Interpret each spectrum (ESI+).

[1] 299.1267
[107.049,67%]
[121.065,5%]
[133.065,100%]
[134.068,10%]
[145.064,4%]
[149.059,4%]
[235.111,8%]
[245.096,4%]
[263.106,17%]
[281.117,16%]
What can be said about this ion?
[M+H]+, C18H18O4, c1cc(O)cc(CC2C(=O)OCC2Cc2cccc(O)c2)c1, Enterolactone [level 2]. (Lignans, neolignans and related compounds > Furanoid lignans). It comes off at 3.6 min.
Peak assignments: 107.049 C7H7O+ (piece *Cc1cccc(O)c1); 121.065 C8H9O+; 133.065 C9H9O+; 145.064 C10H9O+; 149.059 C9H9O2+; 235.111 C17H15O+ loss of CH2O2 + H2O; 245.096 C18H13O+ loss of 3 H2O; 263.106 C18H15O2+ loss of 2 H2O; 281.117 C18H17O3+ loss of H2O

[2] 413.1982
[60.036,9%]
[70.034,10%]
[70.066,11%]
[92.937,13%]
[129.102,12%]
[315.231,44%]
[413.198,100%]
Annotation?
Not annotated. It comes off at 3.0 min.

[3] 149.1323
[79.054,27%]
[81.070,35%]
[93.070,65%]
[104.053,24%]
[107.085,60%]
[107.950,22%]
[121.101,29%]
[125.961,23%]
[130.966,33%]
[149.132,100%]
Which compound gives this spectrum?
Composition C11H17+; not identified further. It comes off at 2.7 min.
Peak assignments: 79.054 C6H7+ loss of C5H10; 81.070 C6H9+ loss of C5H8; 93.070 C7H9+ loss of C4H8; 107.085 C8H11+ loss of C3H6; 121.101 C9H13+ loss of C2H4; 149.132 C11H17+ (precursor)

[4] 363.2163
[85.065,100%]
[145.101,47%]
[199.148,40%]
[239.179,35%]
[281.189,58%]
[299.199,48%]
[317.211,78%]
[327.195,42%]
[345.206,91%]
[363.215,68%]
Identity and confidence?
C21H31O5+; most likely C21H30O5 as [M+H]+. No structure assigned. Likely class: Steroids and steroid derivatives. It comes off at 2.9 min.
Ranked candidates for C21H30O5 [M+H]+: 5beta-Dihydroaldosterone, CC12CCC(=O)CC1CCC1C2C(O)CC2(C=O)C(C(=O)CO)CCC12 0.10; CC(=O)C1CCC2C3CCC4CC(=O)CCC4(C)C3C(O)CC12C(=O)O 0.05; other 0.85
Peak assignments: 85.065 C5H9O+; 145.101 C11H13+; 199.148 C15H19+; 239.179 C18H23+; 281.189 C20H25O+ loss of CH6O4; 317.211 C20H29O3+ loss of CH2O2; 327.195 C21H27O3+ loss of 2 H2O; 345.206 C21H29O4+ loss of H2O; 363.215 C21H31O5+ (precursor)

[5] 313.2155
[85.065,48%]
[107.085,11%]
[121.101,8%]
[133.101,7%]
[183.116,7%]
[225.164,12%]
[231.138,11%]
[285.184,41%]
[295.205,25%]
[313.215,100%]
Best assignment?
Composition C21H29O2+; not identified further. Likely class: Steroids and steroid derivatives. It comes off at 3.6 min.
Peak assignments: 85.065 C5H9O+; 107.085 C8H11+; 121.101 C9H13+; 133.101 C10H13+; 183.116 C14H15+; 225.164 C17H21+ loss of C4H8O2; 231.138 C15H19O2+ loss of C6H10; 285.184 C19H25O2+ loss of C2H4; 295.205 C21H27O+ loss of H2O; 313.215 C21H29O2+ (precursor)

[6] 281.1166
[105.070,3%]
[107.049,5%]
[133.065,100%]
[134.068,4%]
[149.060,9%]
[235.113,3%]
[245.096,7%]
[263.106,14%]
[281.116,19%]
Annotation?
Composition C18H17O3+; not identified further. Likely class: Furanoid lignans. It comes off at 3.6 min.
Peak assignments: 107.049 C7H7O+; 133.065 C9H9O+; 149.060 C9H9O2+; 245.096 C18H13O+ loss of 2 H2O; 263.106 C18H15O2+ loss of H2O; 281.116 C18H17O3+ (precursor)

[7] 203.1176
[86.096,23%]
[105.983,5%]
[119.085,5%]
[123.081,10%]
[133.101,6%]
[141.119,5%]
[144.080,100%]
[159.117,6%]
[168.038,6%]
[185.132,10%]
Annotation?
C12H15N2O+; most likely C12H14N2O as [M+H]+. No structure assigned. Likely class: Indoles and derivatives. It comes off at 3.3 min.
Ranked candidates for C12H14N2O [M+H]+: N-Acetyltryptamine, CC(=O)NCCc1c[nH]c2ccccc12 0.19; other 0.81
Peak assignments: 119.085 C9H11+ loss of C3H4N2O; 123.081 C8H11O+ loss of C4H4N2; 133.101 C10H13+ loss of C2H2N2O; 144.080 C10H10N+ loss of C2H5NO

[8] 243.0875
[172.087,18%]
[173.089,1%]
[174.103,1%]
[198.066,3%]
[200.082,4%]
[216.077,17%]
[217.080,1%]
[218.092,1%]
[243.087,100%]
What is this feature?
[M+H]+ of C12H10N4O2: lumichrome, Cc1cc2nc3[nH]c(=O)[nH]c(=O)c3nc2cc1C. Likely class: Pteridines and derivatives. It comes off at 3.2 min.
Ranked candidates for C12H10N4O2 [M+H]+: lumichrome, Cc1cc2nc3[nH]c(=O)[nH]c(=O)c3nc2cc1C 0.95; other 0.05
Peak assignments: 172.087 C10H10N3+ loss of C2HNO2; 198.066 C11H8N3O+ loss of CH3NO; 200.082 C11H10N3O+ loss of HNCO; 216.077 C11H10N3O2+ loss of HCN; 243.087 C12H11N4O2+ (precursor)

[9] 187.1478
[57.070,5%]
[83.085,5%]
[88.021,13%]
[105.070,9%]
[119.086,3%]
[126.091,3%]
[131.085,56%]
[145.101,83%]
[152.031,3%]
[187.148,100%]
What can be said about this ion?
Composition C14H19+; not identified further. It comes off at 3.0 min.
Peak assignments: 57.070 C4H9+; 83.085 C6H11+; 105.070 C8H9+ loss of C6H10; 131.085 C10H11+ loss of C4H8; 145.101 C11H13+ loss of C3H6; 187.148 C14H19+ (precursor)

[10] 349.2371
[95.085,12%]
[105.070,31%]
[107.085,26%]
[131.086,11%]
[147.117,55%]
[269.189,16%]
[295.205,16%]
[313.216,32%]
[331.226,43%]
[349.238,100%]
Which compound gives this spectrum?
Composition C21H33O4+; not identified further. It comes off at 2.7 min.
Ranked candidates for C21H32O4 [M+H]+: Alfadolone, CC12CC(=O)C3C(CCC4CC(O)CCC43C)C1CCC2C(=O)CO 0.27; CC(=O)C1(O)CCC2C3CCC4CC(O)CCC4(C)C3C(=O)CC21C 0.21; CC(=O)C1CCC2C3CCC4CC(O)C(O)CC4(C)C3C(=O)CC12C 0.12; CC(=O)C1CCC2C3CC(=O)C4CC(O)C(O)CC4(C)C3CCC12C 0.08; other 0.32
Peak assignments: 95.085 C7H11+; 105.070 C8H9+; 107.085 C8H11+; 131.086 C10H11+; 147.117 C11H15+; 269.189 C19H25O+ loss of C2H8O3; 295.205 C21H27O+ loss of 3 H2O; 313.216 C21H29O2+ loss of 2 H2O; 331.226 C21H31O3+ loss of H2O; 349.238 C21H33O4+ (precursor)

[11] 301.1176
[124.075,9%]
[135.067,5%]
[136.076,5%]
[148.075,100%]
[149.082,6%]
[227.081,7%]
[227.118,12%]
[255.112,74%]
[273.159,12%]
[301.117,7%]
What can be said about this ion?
C16H17N2O4+; most likely C16H16N2O4 as [M+H]+. No structure assigned. It comes off at 3.5 min.
Peak assignments: 124.075 C7H10NO+; 136.076 C8H10NO+; 148.075 C9H10NO+; 227.081 C13H11N2O2+ loss of C3H6O2; 227.118 C14H15N2O+ loss of C2H2O3; 255.112 C15H15N2O2+ loss of CH2O2; 301.117 C16H17N2O4+ (precursor)

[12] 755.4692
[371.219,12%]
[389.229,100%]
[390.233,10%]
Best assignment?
Composition C42H68NaO10+; not identified further. Likely class: Fatty Acyls. It comes off at 3.3 min.
Peak assignments: 371.219 C21H32NaO4+; 389.229 C21H34NaO5+

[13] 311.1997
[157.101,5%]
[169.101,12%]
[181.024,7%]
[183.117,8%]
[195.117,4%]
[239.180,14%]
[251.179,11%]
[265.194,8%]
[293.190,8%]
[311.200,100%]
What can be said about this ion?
Composition C21H27O2+; not identified further. It comes off at 3.0 min.
Peak assignments: 157.101 C12H13+; 169.101 C13H13+; 183.117 C14H15+; 195.117 C15H15+; 239.180 C18H23+ loss of C3H4O2; 251.179 C19H23+ loss of C2H4O2; 265.194 C20H25+ loss of CH2O2; 293.190 C21H25O+ loss of H2O; 311.200 C21H27O2+ (precursor)

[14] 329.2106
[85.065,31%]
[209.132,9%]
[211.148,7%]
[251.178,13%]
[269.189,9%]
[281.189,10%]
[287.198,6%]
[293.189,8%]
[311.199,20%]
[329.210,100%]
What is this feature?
Composition C21H29O3+; not identified further. It comes off at 2.8 min.
Peak assignments: 85.065 C5H9O+; 209.132 C16H17+; 211.148 C16H19+; 251.178 C19H23+ loss of C2H6O3; 269.189 C19H25O+ loss of C2H4O2; 281.189 C20H25O+ loss of CH4O2; 293.189 C21H25O+ loss of 2 H2O; 311.199 C21H27O2+ loss of H2O; 329.210 C21H29O3+ (precursor)

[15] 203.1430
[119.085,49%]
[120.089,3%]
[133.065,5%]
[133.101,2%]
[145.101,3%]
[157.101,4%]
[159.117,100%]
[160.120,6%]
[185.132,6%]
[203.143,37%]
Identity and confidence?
Composition C14H19O+; not identified further. It comes off at 3.0 min.
Peak assignments: 119.085 C9H11+ loss of C5H8O; 133.065 C9H9O+ loss of C5H10; 159.117 C12H15+ loss of C2H4O; 185.132 C14H17+ loss of H2O; 203.143 C14H19O+ (precursor)

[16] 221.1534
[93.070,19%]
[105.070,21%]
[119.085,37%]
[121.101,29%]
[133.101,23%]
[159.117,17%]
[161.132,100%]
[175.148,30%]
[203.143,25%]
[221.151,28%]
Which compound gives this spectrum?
Composition C14H21O2+; not identified further. It comes off at 3.0 min.
Peak assignments: 93.070 C7H9+; 105.070 C8H9+; 119.085 C9H11+; 121.101 C9H13+; 133.101 C10H13+ loss of C4H8O2; 159.117 C12H15+ loss of C2H6O2; 161.132 C12H17+ loss of C2H4O2; 175.148 C13H19+ loss of CH2O2; 203.143 C14H19O+ loss of H2O; 221.151 C14H21O2+ (precursor)

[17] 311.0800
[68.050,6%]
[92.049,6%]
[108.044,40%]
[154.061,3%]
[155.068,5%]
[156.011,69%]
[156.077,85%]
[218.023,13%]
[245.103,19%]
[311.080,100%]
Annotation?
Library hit: Sulfadimethoxine; C12H14N4O4S; [M+H]+; COc1cc(NS(=O)(=O)c2ccc(N)cc2)nc(OC)n1. Ambiguous: Sulfadoxine (COc1ncnc(NS(=O)(=O)c2ccc(N)cc2)c1OC) fits too. Class: Benzene and substituted derivatives. It comes off at 3.6 min.
Peak assignments: 92.049 C6H6N+; 108.044 C6H6NO+; 154.061 C6H8N3O2+; 156.011 C6H6NO2S+; 156.077 C6H10N3O2+; 218.023 C6H8N3O4S+ loss of C6H7N; 245.103 C12H13N4O2+ loss of H2O2S; 311.080 C12H15N4O4S+ (precursor)

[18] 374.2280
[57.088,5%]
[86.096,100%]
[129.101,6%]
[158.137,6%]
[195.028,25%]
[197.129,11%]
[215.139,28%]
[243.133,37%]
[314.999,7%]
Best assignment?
C17H32N3O6+; most likely C17H31N3O6 as [M+H]+. No structure assigned. It comes off at 2.8 min.
Peak assignments: 86.096 C5H12N+; 195.028 C9H7O5+; 215.139 C10H19N2O3+; 243.133 C11H19N2O4+

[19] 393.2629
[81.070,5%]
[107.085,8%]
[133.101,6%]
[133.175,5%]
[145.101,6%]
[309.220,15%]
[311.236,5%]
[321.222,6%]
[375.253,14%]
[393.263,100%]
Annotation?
Composition C23H37O5+; not identified further. It comes off at 3.1 min.
Peak assignments: 81.070 C6H9+; 107.085 C8H11+; 133.101 C10H13+; 145.101 C11H13+; 309.220 C22H29O+ loss of CH8O4; 311.236 C22H31O+ loss of CH6O4; 321.222 C23H29O+ loss of H8O4; 375.253 C23H35O4+ loss of H2O; 393.263 C23H37O5+ (precursor)

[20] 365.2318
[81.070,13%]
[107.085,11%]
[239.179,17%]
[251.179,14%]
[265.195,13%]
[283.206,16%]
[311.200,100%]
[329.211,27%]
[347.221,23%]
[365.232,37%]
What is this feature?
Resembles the [M+H]+ spectrum of a known compound (CC(CCC(=O)O)C1CCC2C3C(=O)C(O)C4CC(O)CCC4(C)C3CCC12C, m/z 407.2792); the precursor differs by -C3H6. (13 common, 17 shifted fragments) So [M+H]+ of C21H32O5. The link is tentative. It comes off at 3.0 min.
Peak assignments: 81.070 C6H9+; 107.085 C8H11+; 239.179 C18H23+; 251.179 C19H23+; 265.195 C20H25+; 283.206 C20H27O+ loss of CH6O4; 311.200 C21H27O2+ loss of 3 H2O; 329.211 C21H29O3+ loss of 2 H2O; 347.221 C21H31O4+ loss of H2O; 365.232 C21H33O5+ (precursor)

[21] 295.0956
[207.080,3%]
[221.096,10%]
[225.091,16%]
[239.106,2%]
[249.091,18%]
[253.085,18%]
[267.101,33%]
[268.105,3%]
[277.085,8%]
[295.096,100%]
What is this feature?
Composition C18H15O4+; not identified further. It comes off at 3.4 min.
Peak assignments: 207.080 C15H11O+ loss of C3H4O3; 221.096 C16H13O+ loss of C2H2O3; 225.091 C15H13O2+ loss of C3H2O2; 239.106 C16H15O2+ loss of C2O2; 249.091 C17H13O2+ loss of CH2O2; 253.085 C16H13O3+ loss of C2H2O; 267.101 C17H15O3+ loss of CO; 277.085 C18H13O3+ loss of H2O; 295.096 C18H15O4+ (precursor)

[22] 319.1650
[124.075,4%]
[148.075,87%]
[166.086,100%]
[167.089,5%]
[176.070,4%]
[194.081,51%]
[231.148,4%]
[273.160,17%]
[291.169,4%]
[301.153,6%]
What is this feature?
C17H23N2O4+; most likely C17H22N2O4 as [M+H]+. No structure assigned. It comes off at 3.5 min.
Peak assignments: 124.075 C7H10NO+; 148.075 C9H10NO+; 166.086 C9H12NO2+; 194.081 C10H12NO3+; 231.148 C14H19N2O+ loss of C3H4O3; 273.160 C16H21N2O2+ loss of CH2O2; 291.169 C16H23N2O3+ loss of CO; 301.153 C17H21N2O3+ loss of H2O

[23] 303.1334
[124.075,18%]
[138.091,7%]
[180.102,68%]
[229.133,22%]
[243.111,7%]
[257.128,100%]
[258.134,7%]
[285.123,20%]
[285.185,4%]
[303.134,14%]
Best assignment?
C16H19N2O4+; most likely C16H18N2O4 as [M+H]+. No structure assigned. It comes off at 3.6 min.
Ranked candidates for C16H18N2O4 [M+H]+: C=CC1=C(C)C(=CC2=C(C)C(CCC(=O)O)C(=O)N2)NC1=O 0.17; other 0.83
Peak assignments: 124.075 C7H10NO+; 138.091 C8H12NO+; 180.102 C10H14NO2+; 229.133 C14H17N2O+ loss of C2H2O3; 243.111 C14H15N2O2+ loss of C2H4O2; 257.128 C15H17N2O2+ loss of CH2O2; 285.123 C16H17N2O3+ loss of H2O; 303.134 C16H19N2O4+ (precursor)

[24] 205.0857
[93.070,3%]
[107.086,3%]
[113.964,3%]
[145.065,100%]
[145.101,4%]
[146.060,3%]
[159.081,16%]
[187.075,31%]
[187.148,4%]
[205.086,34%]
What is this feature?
Composition C12H13O3+; not identified further. It comes off at 3.3 min.
Peak assignments: 145.065 C10H9O+ loss of C2H4O2; 159.081 C11H11O+ loss of CH2O2; 187.075 C12H11O2+ loss of H2O; 205.086 C12H13O3+ (precursor)

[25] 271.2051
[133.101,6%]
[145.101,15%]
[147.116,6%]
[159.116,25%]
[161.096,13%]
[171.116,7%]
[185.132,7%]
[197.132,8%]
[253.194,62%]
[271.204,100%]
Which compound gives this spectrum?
Composition C19H27O+; not identified further. Likely class: Steroids and steroid derivatives. It comes off at 3.5 min.
Peak assignments: 133.101 C10H13+; 145.101 C11H13+; 147.116 C11H15+; 159.116 C12H15+; 161.096 C11H13O+; 171.116 C13H15+; 185.132 C14H17+ loss of C5H10O; 197.132 C15H17+ loss of C4H10O; 253.194 C19H25+ loss of H2O; 271.204 C19H27O+ (precursor)

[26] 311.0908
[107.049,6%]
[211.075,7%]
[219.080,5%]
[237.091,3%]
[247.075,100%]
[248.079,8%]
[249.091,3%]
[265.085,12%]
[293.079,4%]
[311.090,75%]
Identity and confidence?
Composition C18H15O5+; not identified further. It comes off at 3.2 min.
Peak assignments: 107.049 C7H7O+; 211.075 C14H11O2+; 219.080 C16H11O+ loss of C2H4O4; 247.075 C17H11O2+ loss of CH2O2 + H2O; 265.085 C17H13O3+ loss of CH2O2; 311.090 C18H15O5+ (precursor)

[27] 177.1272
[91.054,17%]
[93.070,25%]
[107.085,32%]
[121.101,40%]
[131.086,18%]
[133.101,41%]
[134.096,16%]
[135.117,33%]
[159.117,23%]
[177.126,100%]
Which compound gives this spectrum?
Composition C12H17O+; not identified further. It comes off at 2.7 min.
Peak assignments: 91.054 C7H7+ loss of C5H10O; 93.070 C7H9+ loss of C5H8O; 107.085 C8H11+ loss of C4H6O; 121.101 C9H13+ loss of C3H4O; 131.086 C10H11+ loss of C2H6O; 133.101 C10H13+ loss of C2H4O; 135.117 C10H15+ loss of C2H2O; 159.117 C12H15+ loss of H2O; 177.126 C12H17O+ (precursor)

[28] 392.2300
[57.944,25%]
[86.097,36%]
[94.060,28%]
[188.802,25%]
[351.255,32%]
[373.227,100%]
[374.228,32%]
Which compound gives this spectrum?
No annotation. It comes off at 3.4 min.

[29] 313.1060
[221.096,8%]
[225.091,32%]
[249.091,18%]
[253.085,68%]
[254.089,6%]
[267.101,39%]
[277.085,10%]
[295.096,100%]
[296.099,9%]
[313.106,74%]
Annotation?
C18H17O5+; most likely C18H16O5 as [M+H]+. No structure assigned. It comes off at 3.4 min.
Peak assignments: 221.096 C16H13O+ loss of C2H4O4; 225.091 C15H13O2+ loss of C3H4O3; 249.091 C17H13O2+ loss of CH2O2 + H2O; 253.085 C16H13O3+ loss of C2H4O2; 267.101 C17H15O3+ loss of CH2O2; 277.085 C18H13O3+ loss of 2 H2O; 295.096 C18H15O4+ loss of H2O; 313.106 C18H17O5+ (precursor)

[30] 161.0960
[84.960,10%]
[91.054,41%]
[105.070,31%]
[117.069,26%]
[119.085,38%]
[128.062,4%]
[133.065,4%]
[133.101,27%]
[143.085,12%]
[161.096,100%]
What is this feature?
Composition C11H13O+; not identified further. It comes off at 2.7 min.
Peak assignments: 91.054 C7H7+ loss of C4H6O; 105.070 C8H9+ loss of C3H4O; 117.069 C9H9+ loss of C2H4O; 119.085 C9H11+ loss of C2H2O; 128.062 C10H8+•; 133.065 C9H9O+ loss of C2H4; 133.101 C10H13+ loss of CO; 143.085 C11H11+ loss of H2O; 161.096 C11H13O+ (precursor)

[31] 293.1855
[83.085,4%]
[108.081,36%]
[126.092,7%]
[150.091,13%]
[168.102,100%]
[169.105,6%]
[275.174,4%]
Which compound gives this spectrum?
Composition C16H25N2O3+; not identified further. It comes off at 3.7 min.
Peak assignments: 83.085 C6H11+; 108.081 C7H10N+; 126.092 C7H12NO+; 150.091 C9H12NO+; 168.102 C9H14NO2+; 275.174 C16H23N2O2+ loss of H2O

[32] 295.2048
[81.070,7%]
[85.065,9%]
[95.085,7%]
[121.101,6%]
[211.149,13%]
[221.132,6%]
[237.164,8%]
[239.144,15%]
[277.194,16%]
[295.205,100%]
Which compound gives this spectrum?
Composition C21H27O+; not identified further. Likely class: Steroids and steroid derivatives. It comes off at 3.6 min.
Peak assignments: 81.070 C6H9+; 85.065 C5H9O+; 95.085 C7H11+; 121.101 C9H13+; 211.149 C16H19+ loss of C5H8O; 221.132 C17H17+ loss of C4H10O; 237.164 C18H21+ loss of C3H6O; 277.194 C21H25+ loss of H2O; 295.205 C21H27O+ (precursor)

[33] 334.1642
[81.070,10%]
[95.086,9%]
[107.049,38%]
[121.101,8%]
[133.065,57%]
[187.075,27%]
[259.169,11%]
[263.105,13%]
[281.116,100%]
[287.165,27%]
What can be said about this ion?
C18H24NO5+; most likely C18H20O5 as [M+NH4]+. No structure assigned. It comes off at 3.3 min.
Ranked candidates for C18H20O5 [M+NH4]+: O=C(O)C(Cc1cccc(O)c1)C(CO)Cc1cccc(O)c1 (in silico) 0.20; other 0.80
Peak assignments: 81.070 C6H9+; 95.086 C7H11+; 107.049 C7H7O+; 121.101 C9H13+; 133.065 C9H9O+; 187.075 C12H11O2+; 259.169 C17H23O2+ loss of CHNO3; 263.105 C18H15O2+ loss of H9NO3; 281.116 C18H17O3+ loss of 2 H2O + NH3

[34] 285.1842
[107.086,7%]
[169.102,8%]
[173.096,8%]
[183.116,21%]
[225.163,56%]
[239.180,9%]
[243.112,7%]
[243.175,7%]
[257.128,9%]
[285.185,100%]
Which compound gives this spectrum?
Composition C19H25O2+; not identified further. It comes off at 3.6 min.
Peak assignments: 107.086 C8H11+; 169.102 C13H13+; 173.096 C12H13O+; 183.116 C14H15+; 225.163 C17H21+ loss of C2H4O2; 285.185 C19H25O2+ (precursor)

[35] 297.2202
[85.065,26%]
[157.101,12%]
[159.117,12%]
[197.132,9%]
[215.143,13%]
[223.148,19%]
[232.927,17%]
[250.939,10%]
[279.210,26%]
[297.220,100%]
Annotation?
Composition C21H29O+; not identified further. Likely class: Steroids and steroid derivatives. It comes off at 3.3 min.
Peak assignments: 85.065 C5H9O+; 157.101 C12H13+; 159.117 C12H15+; 197.132 C15H17+; 215.143 C15H19O+ loss of C6H10; 223.148 C17H19+ loss of C4H10O; 279.210 C21H27+ loss of H2O; 297.220 C21H29O+ (precursor)

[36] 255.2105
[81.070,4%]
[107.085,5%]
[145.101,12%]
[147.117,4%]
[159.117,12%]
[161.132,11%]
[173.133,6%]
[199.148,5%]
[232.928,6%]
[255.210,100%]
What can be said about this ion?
Composition C19H27+; not identified further. It comes off at 3.6 min.
Ranked candidates for C19H30O2 [M+H-2H2O]+: CC12C=CCC1C1C(O)CC3CC(O)CCC3(C)C1CC2 0.07; CC12C=CC3C(CCC4CC(O)CCC43C)C1CCC2O 0.05; Cetadiol, CC12CCC3C(CC=C4CC(O)CCC43C)C1CC(O)C2 0.03; other 0.85
Peak assignments: 81.070 C6H9+; 107.085 C8H11+; 145.101 C11H13+; 147.117 C11H15+; 159.117 C12H15+ loss of C7H12; 161.132 C12H17+ loss of C7H10; 173.133 C13H17+ loss of C6H10; 199.148 C15H19+ loss of C4H8; 255.210 C19H27+ (precursor)

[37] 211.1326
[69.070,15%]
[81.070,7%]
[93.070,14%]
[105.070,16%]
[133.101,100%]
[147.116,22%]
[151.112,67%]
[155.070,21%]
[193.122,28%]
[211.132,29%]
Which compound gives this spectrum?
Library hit: Jasmonic acid; C12H18O3; [M+H]+; CCC=CCC1C(=O)CCC1CC(=O)O. Belongs to Lipids and lipid-like molecules / Fatty Acyls. It comes off at 2.7 min.
Peak assignments: 69.070 C5H9+ (piece *CC=CCC); 81.070 C6H9+; 93.070 C7H9+; 105.070 C8H9+; 133.101 C10H13+ loss of C2H6O3; 147.116 C11H15+ loss of CH2O2 + H2O; 151.112 C10H15O+ (piece *C1CCC(=O)C1CC=CCC); 155.070 C8H11O3+ (piece *CC1C(=O)CCC1CC(=O)O); 193.122 C12H17O2+ loss of H2O; 211.132 C12H19O3+ (precursor)

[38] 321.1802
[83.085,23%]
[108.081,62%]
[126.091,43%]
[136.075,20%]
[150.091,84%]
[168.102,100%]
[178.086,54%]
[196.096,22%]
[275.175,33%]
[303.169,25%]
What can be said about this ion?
C17H25N2O4+; most likely C17H24N2O4 as [M+H]+. No structure assigned. It comes off at 3.6 min.
Peak assignments: 83.085 C6H11+; 108.081 C7H10N+; 126.091 C7H12NO+; 136.075 C8H10NO+; 150.091 C9H12NO+; 168.102 C9H14NO2+; 178.086 C10H12NO2+; 196.096 C10H14NO3+; 275.175 C16H23N2O2+ loss of CH2O2; 303.169 C17H23N2O3+ loss of H2O

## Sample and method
Organism or sample type: Rattus
Instrument: Q Exactive
Preparation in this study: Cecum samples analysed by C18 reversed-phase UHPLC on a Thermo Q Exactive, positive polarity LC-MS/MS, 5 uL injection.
Material: cecum
Method: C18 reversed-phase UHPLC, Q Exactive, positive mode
Dataset: SEED - Rat Cecum
MassIVE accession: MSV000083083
